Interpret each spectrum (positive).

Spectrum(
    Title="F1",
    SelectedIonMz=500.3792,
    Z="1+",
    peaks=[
    (59.0521,0.069),
    (105.0708,0.039,"C8H9+"),
    (117.0914,0.089,"C6H13O2+"),
    (175.1347,0.119,"C12H17N+•"),
    (233.1752,0.073,"C12H25O4+"),
    (267.1239,0.022),
    (291.2175,0.062),
    (387.1807,0.152),
    (483.3514,0.556,"C24H51O9+"),
    (500.3786,1.000,"C24H54NO9+ precursor")
]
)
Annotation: The ion is C24H54NO9+. tR 0.6 min.

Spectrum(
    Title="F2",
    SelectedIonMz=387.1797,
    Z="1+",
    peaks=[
    (79.0560,0.024),
    (93.0705,0.021),
    (103.0546,0.021),
    (105.0705,1.000,"C8H9+"),
    (119.0500,0.024),
    (121.0650,0.117,"C8H9O+"),
    (147.0657,0.027),
    (267.1254,0.040),
    (281.1027,0.039),
    (387.1808,0.834,"C22H27O6+ precursor")
]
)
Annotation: Ion C22H27O6+, likely [M+H]+ of C22H26O6; structure open. tR 0.6 min.
Structure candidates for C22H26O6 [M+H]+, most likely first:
  Cc1ccc(C2OC3COC(c4ccc(C)cc4)OC3C(C(O)CO)O2)cc1: 51%
  Cc1ccc(C2OCC(C3OC(c4ccc(C)cc4)OC3C(O)CO)O2)cc1: 5%
  Cc1ccc(C2OCC(C(O)C(O)C3COC(c4ccc(C)cc4)O3)O2)cc1: 4%
  not listed: 40%

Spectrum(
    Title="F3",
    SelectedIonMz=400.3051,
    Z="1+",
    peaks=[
    (88.1133,0.052),
    (89.0604,0.056),
    (121.0650,0.156,"C8H9O+"),
    (133.0862,0.063),
    (165.0908,0.146,"C10H13O2+"),
    (209.1177,0.055,"C12H17O3+"),
    (271.1537,1.000,"C14H23O5+"),
    (300.1652,0.074),
    (383.2788,0.907,"C22H39O5+"),
    (400.3067,0.577,"C22H42NO5+ precursor")
]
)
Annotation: The ion is C22H42NO5+. tR 1.3 min.

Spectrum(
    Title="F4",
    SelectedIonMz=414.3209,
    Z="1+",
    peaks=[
    (88.1128,0.161),
    (89.0613,0.060),
    (102.1299,0.068),
    (121.0650,0.152,"C8H9O+"),
    (133.0867,0.066),
    (165.0905,0.131,"C10H13O2+"),
    (209.1171,0.055,"C12H17O3+"),
    (271.1529,0.754,"C14H23O5+"),
    (397.2954,1.000,"C23H41O5+"),
    (414.3204,0.745,"C23H44NO5+ precursor")
]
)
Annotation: The ion is C23H44NO5+. tR 1.6 min.

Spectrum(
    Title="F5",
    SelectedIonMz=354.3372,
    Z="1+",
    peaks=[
    (57.0731,0.050),
    (95.0848,0.038,"C7H11+"),
    (121.1046,0.035),
    (273.2554,0.035),
    (301.2805,0.048),
    (319.2978,0.098,"C22H39O+"),
    (336.3258,0.098,"C22H42NO+"),
    (337.2357,0.044),
    (337.3109,0.206,"C22H41O2+"),
    (354.3370,1.000,"C22H44NO2+ precursor")
]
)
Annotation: The ion is C22H44NO2+. tR 2.5 min.

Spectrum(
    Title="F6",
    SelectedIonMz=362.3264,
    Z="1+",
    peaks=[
    (57.0726,0.055),
    (71.0874,0.047),
    (85.1020,0.033),
    (95.0863,0.049,"C7H11+"),
    (109.1018,0.033),
    (253.2521,0.283,"C17H33O+"),
    (271.2627,0.066,"C17H35O2+"),
    (327.2896,1.000,"C20H39O3+"),
    (345.2997,0.486,"C20H41O4+"),
    (362.3261,0.085,"C20H44NO4+ precursor")
]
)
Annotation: The ion is C20H44NO4+. tR 3.2 min.

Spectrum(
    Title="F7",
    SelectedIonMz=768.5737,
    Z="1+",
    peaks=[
    (556.5121,0.182,"C37H66NO2+"),
    (573.4180,0.081),
    (579.5374,1.000,"C37H71O4+"),
    (583.5368,0.082),
    (680.4849,0.139,"C35H71NO9P+"),
    (680.5104,0.109,"C40H73O6P+•"),
    (737.0732,0.105),
    (748.2258,0.089),
    (751.5366,0.171),
    (768.5758,0.535,"C40H83NO10P+ precursor")
]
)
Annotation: Fragments are those of a phosphatidylglycerol (or its isomer BMP). Mass fits PG 34:0, C40H79O10P, as [M+NH4]+. Sum composition; the individual chains are not resolved. tR 6.2 min.

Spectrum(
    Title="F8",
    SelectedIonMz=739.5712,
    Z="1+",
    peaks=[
    (146.9821,0.008),
    (349.1982,0.010),
    (349.3377,0.006),
    (413.2624,0.014),
    (556.5028,0.141),
    (580.5470,0.007),
    (680.4969,0.229,"C37H72NNaO6P+"),
    (704.5526,0.007),
    (739.5704,1.000,"C40H81N2NaO6P+ precursor")
]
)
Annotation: Ion C40H81N2NaO6P+, likely [M+Na]+ of C40H81N2O6P; structure open. tR 6.5 min.

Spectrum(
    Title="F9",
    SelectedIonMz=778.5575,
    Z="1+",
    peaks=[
    (221.0490,0.043),
    (341.3113,0.046),
    (355.0730,0.039),
    (357.0648,0.039),
    (371.0982,0.064),
    (579.5345,1.000,"C37H71O4+"),
    (593.5484,0.697,"C38H73O4+"),
    (743.6005,0.142),
    (761.6223,0.054),
    (778.5564,0.674,"C41H81NO10P+ precursor")
]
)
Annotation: Level 3: PS 35:0 | C41H80NO10P | [M+H]+. Only the total of carbons and double bonds is known. tR 6.6 min.

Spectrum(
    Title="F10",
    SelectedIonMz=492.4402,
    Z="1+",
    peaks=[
    (102.1282,1.000),
    (107.0495,0.172,"C7H7O+"),
    (149.0596,0.336,"C9H9O2+"),
    (167.0710,0.135,"C9H11O3+"),
    (363.1728,0.195),
    (419.2296,0.132),
    (419.3533,0.592,"C27H47O3+"),
    (475.2965,0.227),
    (475.4144,0.449,"C31H55O3+"),
    (492.4339,0.410)
]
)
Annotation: Tentative composition C31H58NO3+. tR 6.9 min.

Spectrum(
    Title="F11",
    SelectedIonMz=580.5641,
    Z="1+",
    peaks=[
    (252.2686,0.045,"C17H34N+"),
    (264.2691,0.500,"C18H34N+"),
    (282.2809,0.088,"C18H36NO+"),
    (292.2990,0.102,"C20H38N+"),
    (544.5453,0.076,"C37H70NO+"),
    (562.5544,1.000,"C37H72NO2+")
]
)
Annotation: Cer 18:1;O2/19:0, C37H73NO3, [M+H]+; ceramide by its class-specific fragments. tR 7.8 min.

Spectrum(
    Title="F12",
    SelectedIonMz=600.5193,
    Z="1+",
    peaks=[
    (183.1769,0.031),
    (309.2814,0.016),
    (327.2524,0.101,"C19H35O4+"),
    (355.2838,0.140,"C21H39O4+"),
    (383.3153,0.629,"C23H43O4+"),
    (411.3432,0.088),
    (439.3778,0.422,"C27H51O4+"),
    (467.4073,0.124,"C29H55O4+"),
    (495.4452,0.061),
    (600.5204,1.000,"C35H70NO6+ precursor")
]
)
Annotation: [M+NH4]+ of TG 32:0, C35H66O6 (rule-based lipid annotation). tR 7.8 min.

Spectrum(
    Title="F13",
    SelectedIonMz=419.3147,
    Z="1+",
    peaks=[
    (71.0876,0.137),
    (85.1023,0.092,"C6H13+"),
    (149.0225,0.717,"C8H5O3+"),
    (167.0348,0.092,"C8H7O4+"),
    (275.1631,0.138,"C17H23O3+"),
    (293.1744,0.092,"C17H25O4+"),
    (298.9472,0.141),
    (358.9608,0.105),
    (384.3209,0.101),
    (419.3173,1.000,"C26H43O4+ precursor")
]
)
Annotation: The ion is C26H43O4+. Likely class: Benzene and substituted derivatives. tR 9.2 min.

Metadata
Sample: method: reversed phase LC-QTOF; run type: standard; material: lipid standards
Data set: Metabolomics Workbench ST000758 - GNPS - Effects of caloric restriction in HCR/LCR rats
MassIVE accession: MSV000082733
